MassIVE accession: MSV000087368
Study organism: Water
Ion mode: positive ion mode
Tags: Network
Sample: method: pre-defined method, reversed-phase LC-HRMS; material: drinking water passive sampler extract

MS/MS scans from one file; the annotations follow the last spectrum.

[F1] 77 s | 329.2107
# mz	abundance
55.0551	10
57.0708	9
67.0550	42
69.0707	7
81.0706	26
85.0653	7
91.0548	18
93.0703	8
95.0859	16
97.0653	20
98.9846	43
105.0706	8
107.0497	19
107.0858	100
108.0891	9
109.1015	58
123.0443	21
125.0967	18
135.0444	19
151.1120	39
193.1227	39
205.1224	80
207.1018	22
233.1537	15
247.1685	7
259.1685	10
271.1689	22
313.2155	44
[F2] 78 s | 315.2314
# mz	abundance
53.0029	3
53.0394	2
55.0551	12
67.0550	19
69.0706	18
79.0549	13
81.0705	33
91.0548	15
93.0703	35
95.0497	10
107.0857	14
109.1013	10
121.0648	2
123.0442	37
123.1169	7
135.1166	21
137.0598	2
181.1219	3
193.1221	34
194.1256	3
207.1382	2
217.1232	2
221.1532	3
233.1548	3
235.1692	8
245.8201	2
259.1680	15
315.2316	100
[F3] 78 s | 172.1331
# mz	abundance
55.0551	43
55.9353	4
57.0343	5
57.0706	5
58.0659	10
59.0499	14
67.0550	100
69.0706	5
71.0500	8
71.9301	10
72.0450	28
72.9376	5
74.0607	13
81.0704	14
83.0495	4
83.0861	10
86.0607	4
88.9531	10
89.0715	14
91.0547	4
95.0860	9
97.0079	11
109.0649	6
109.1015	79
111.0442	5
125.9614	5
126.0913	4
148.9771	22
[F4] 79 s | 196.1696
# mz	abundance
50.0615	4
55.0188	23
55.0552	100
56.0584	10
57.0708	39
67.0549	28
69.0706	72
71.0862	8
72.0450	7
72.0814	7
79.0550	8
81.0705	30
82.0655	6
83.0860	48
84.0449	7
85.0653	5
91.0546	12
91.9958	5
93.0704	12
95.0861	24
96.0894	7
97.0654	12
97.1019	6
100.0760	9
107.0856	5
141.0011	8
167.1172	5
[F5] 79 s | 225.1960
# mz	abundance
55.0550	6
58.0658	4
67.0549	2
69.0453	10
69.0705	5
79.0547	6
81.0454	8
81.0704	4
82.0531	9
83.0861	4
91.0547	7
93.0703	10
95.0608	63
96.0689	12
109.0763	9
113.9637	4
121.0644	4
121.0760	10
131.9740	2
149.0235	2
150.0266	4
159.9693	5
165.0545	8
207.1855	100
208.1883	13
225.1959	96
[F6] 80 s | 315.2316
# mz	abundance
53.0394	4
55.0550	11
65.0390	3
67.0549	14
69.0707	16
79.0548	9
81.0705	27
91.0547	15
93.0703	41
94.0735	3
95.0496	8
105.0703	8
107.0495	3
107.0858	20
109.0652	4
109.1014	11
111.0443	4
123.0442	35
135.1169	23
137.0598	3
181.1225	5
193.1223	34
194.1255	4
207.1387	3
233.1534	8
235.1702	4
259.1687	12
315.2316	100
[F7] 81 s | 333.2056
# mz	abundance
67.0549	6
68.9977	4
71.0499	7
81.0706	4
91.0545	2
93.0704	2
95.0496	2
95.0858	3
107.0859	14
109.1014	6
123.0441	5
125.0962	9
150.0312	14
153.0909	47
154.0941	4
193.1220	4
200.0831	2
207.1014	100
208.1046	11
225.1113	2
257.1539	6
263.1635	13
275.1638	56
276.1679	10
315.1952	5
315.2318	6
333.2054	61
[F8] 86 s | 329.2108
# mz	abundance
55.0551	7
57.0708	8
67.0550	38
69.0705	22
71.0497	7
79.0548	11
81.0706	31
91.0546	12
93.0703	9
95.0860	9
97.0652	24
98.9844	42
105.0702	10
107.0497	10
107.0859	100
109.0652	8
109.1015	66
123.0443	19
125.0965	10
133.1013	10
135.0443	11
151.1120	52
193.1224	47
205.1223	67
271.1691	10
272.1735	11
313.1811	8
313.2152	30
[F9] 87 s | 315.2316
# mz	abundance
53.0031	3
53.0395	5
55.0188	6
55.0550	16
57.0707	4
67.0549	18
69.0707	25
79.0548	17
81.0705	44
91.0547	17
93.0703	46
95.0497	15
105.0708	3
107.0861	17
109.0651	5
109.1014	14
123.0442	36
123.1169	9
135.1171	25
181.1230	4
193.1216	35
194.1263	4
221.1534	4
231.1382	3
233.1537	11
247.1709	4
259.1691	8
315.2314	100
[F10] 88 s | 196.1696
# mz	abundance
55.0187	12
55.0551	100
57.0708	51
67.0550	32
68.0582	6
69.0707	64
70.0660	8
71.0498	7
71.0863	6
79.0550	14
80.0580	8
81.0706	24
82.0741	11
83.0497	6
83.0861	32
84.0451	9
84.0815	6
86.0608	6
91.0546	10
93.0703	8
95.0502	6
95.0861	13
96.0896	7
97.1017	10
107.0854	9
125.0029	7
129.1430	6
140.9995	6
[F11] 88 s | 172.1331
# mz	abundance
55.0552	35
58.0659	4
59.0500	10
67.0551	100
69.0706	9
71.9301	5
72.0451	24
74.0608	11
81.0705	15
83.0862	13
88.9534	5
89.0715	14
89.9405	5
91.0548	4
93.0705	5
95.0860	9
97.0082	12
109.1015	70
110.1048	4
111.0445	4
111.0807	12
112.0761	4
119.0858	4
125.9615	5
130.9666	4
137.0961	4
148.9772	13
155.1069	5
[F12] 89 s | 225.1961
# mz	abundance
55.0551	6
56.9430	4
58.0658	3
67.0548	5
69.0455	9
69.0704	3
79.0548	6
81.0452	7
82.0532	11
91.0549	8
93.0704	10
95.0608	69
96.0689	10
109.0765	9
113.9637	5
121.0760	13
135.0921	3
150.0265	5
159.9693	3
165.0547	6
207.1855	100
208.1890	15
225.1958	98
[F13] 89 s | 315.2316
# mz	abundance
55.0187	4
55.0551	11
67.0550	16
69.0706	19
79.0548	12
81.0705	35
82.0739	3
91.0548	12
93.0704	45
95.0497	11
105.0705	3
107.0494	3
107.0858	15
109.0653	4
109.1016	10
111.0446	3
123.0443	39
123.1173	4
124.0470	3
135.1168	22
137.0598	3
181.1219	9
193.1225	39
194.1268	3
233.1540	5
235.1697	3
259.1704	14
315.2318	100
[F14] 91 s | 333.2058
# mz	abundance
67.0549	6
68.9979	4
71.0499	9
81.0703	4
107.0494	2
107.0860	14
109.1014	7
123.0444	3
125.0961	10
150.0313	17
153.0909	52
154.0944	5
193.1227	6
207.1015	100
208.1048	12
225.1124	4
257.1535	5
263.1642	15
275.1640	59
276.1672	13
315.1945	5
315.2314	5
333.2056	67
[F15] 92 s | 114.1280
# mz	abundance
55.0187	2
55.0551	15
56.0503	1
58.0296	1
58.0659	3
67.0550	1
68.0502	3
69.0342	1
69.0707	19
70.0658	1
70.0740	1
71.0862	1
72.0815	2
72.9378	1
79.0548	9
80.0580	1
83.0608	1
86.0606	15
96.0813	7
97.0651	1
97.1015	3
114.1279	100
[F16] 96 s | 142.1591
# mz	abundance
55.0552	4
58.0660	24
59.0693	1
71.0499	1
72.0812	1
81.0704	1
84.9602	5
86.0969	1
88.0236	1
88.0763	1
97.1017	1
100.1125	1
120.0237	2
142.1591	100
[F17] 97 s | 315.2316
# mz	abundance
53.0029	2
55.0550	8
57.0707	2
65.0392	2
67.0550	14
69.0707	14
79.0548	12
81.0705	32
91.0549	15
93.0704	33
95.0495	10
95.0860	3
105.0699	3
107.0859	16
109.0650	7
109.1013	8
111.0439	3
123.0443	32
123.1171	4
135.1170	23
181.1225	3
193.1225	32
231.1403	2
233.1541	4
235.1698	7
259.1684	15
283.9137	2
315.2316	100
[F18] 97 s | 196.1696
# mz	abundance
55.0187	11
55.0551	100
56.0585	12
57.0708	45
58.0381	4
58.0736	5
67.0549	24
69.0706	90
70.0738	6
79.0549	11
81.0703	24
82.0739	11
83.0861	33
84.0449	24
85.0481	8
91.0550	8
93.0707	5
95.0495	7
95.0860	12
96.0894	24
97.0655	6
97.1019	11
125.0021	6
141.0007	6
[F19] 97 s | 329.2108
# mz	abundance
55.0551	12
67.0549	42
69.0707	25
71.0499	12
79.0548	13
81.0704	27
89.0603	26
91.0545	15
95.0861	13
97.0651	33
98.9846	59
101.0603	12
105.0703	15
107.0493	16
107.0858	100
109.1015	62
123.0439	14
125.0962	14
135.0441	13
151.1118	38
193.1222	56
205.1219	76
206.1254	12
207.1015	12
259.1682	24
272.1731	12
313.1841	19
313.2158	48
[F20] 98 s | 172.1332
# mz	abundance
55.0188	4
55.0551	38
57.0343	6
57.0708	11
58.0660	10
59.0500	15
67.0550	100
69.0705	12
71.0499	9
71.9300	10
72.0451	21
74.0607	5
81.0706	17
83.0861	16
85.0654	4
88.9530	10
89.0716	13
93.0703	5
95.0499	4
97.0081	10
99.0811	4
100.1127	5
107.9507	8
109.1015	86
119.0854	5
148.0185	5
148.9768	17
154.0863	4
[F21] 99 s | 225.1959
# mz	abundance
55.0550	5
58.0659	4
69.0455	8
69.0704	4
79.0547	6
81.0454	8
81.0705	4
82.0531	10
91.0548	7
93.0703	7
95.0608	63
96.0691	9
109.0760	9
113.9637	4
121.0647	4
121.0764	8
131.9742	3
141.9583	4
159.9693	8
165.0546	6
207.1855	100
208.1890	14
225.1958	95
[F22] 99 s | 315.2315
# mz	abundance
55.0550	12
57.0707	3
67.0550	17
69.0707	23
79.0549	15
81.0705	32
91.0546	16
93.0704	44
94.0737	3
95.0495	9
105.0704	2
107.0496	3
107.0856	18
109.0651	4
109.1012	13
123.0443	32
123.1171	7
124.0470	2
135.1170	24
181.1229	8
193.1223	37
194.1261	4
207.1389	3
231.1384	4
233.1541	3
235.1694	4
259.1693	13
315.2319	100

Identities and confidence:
F1 (329.2107): The ion is C21H29O3+.
F2 (315.2314): Ion C21H31O2+, likely [M+H]+ of C21H30O2; structure open.
Possible structures for C21H30O2 [M+H]+ (probability): delta9-Tetrahydrocannabinol, CCCCCc1cc(O)c2c(c1)OC(C)(C)C1CCC(C)=CC21 0.16 | Cannabidiol, C=C(C)C1CCC(C)=CC1c1c(O)cc(CCCCC)cc1O 0.14 | C=C(C)C1CC(C)C=CC1c1c(O)cc(CCCCC)cc1O 0.04 | C=C(C)C1CCC=C(C)C1c1c(O)cc(CCCCC)cc1O 0.04 | none of these 0.62
F3 (172.1331): The ion is C9H18NO2+.
F4 (196.1696): The ion is C12H22NO+.
F5 (225.1960): Ion C13H25N2O+, likely [M+H]+ of C13H24N2O; structure open.
Possible structures for C13H24N2O [M+H]+ (probability): 1-(1H-imidazol-2-yl)decan-1-ol, CCCCCCCCCC(O)c1ncc[nH]1 0.31 | none of these 0.69
F6 (315.2316): Ion C21H31O2+, likely [M+H]+ of C21H30O2; structure open.
Possible structures for C21H30O2 [M+H]+ (probability): delta9-Tetrahydrocannabinol, CCCCCc1cc(O)c2c(c1)OC(C)(C)C1CCC(C)=CC21 0.16 | Cannabidiol, C=C(C)C1CCC(C)=CC1c1c(O)cc(CCCCC)cc1O 0.14 | C=C(C)C1CC(C)C=CC1c1c(O)cc(CCCCC)cc1O 0.04 | C=C(C)C1CCC=C(C)C1c1c(O)cc(CCCCC)cc1O 0.04 | none of these 0.62
F7 (333.2056): Ion C20H29O4+, likely [M+H]+ of C20H28O4; structure open. Class: Benzopyrans.
Possible structures for C20H28O4 [M+H]+ (probability): Cannabichromanon, CCCCCc1cc(O)c2c(c1)OC(C)(C)C(CCC(C)=O)C2=O 0.53 | none of these 0.47
F8 (329.2108): The ion is C21H29O3+.
F9 (315.2316): Ion C21H31O2+, likely [M+H]+ of C21H30O2; structure open.
Possible structures for C21H30O2 [M+H]+ (probability): delta9-Tetrahydrocannabinol, CCCCCc1cc(O)c2c(c1)OC(C)(C)C1CCC(C)=CC21 0.16 | Cannabidiol, C=C(C)C1CCC(C)=CC1c1c(O)cc(CCCCC)cc1O 0.14 | C=C(C)C1CC(C)C=CC1c1c(O)cc(CCCCC)cc1O 0.04 | C=C(C)C1CCC=C(C)C1c1c(O)cc(CCCCC)cc1O 0.04 | none of these 0.62
F10 (196.1696): The ion is C12H22NO+.
F11 (172.1331): The ion is C9H18NO2+.
F12 (225.1961): Ion C13H25N2O+, likely [M+H]+ of C13H24N2O; structure open.
Possible structures for C13H24N2O [M+H]+ (probability): 1-(1H-imidazol-2-yl)decan-1-ol, CCCCCCCCCC(O)c1ncc[nH]1 0.31 | none of these 0.69
F13 (315.2316): Ion C21H31O2+, likely [M+H]+ of C21H30O2; structure open.
Possible structures for C21H30O2 [M+H]+ (probability): delta9-Tetrahydrocannabinol, CCCCCc1cc(O)c2c(c1)OC(C)(C)C1CCC(C)=CC21 0.16 | Cannabidiol, C=C(C)C1CCC(C)=CC1c1c(O)cc(CCCCC)cc1O 0.14 | C=C(C)C1CC(C)C=CC1c1c(O)cc(CCCCC)cc1O 0.04 | C=C(C)C1CCC=C(C)C1c1c(O)cc(CCCCC)cc1O 0.04 | none of these 0.62
F14 (333.2058): Ion C20H29O4+, likely [M+H]+ of C20H28O4; structure open. Class: Benzopyrans.
Possible structures for C20H28O4 [M+H]+ (probability): Cannabichromanon, CCCCCc1cc(O)c2c(c1)OC(C)(C)C(CCC(C)=O)C2=O 0.53 | none of these 0.47
F15 (114.1280): Ion C7H16N+, likely [M+H]+ of C7H15N; structure open.
F16 (142.1591): The ion is C9H20N+.
F17 (315.2316): Ion C21H31O2+, likely [M+H]+ of C21H30O2; structure open.
Possible structures for C21H30O2 [M+H]+ (probability): delta9-Tetrahydrocannabinol, CCCCCc1cc(O)c2c(c1)OC(C)(C)C1CCC(C)=CC21 0.16 | Cannabidiol, C=C(C)C1CCC(C)=CC1c1c(O)cc(CCCCC)cc1O 0.14 | C=C(C)C1CC(C)C=CC1c1c(O)cc(CCCCC)cc1O 0.04 | C=C(C)C1CCC=C(C)C1c1c(O)cc(CCCCC)cc1O 0.04 | none of these 0.62
F18 (196.1696): The ion is C12H22NO+.
F19 (329.2108): The ion is C21H29O3+.
F20 (172.1332): The ion is C9H18NO2+.
F21 (225.1959): Ion C13H25N2O+, likely [M+H]+ of C13H24N2O; structure open.
Possible structures for C13H24N2O [M+H]+ (probability): 1-(1H-imidazol-2-yl)decan-1-ol, CCCCCCCCCC(O)c1ncc[nH]1 0.31 | none of these 0.69
F22 (315.2315): Ion C21H31O2+, likely [M+H]+ of C21H30O2; structure open.
Possible structures for C21H30O2 [M+H]+ (probability): delta9-Tetrahydrocannabinol, CCCCCc1cc(O)c2c(c1)OC(C)(C)C1CCC(C)=CC21 0.16 | Cannabidiol, C=C(C)C1CCC(C)=CC1c1c(O)cc(CCCCC)cc1O 0.14 | C=C(C)C1CC(C)C=CC1c1c(O)cc(CCCCC)cc1O 0.04 | C=C(C)C1CCC=C(C)C1c1c(O)cc(CCCCC)cc1O 0.04 | none of these 0.62
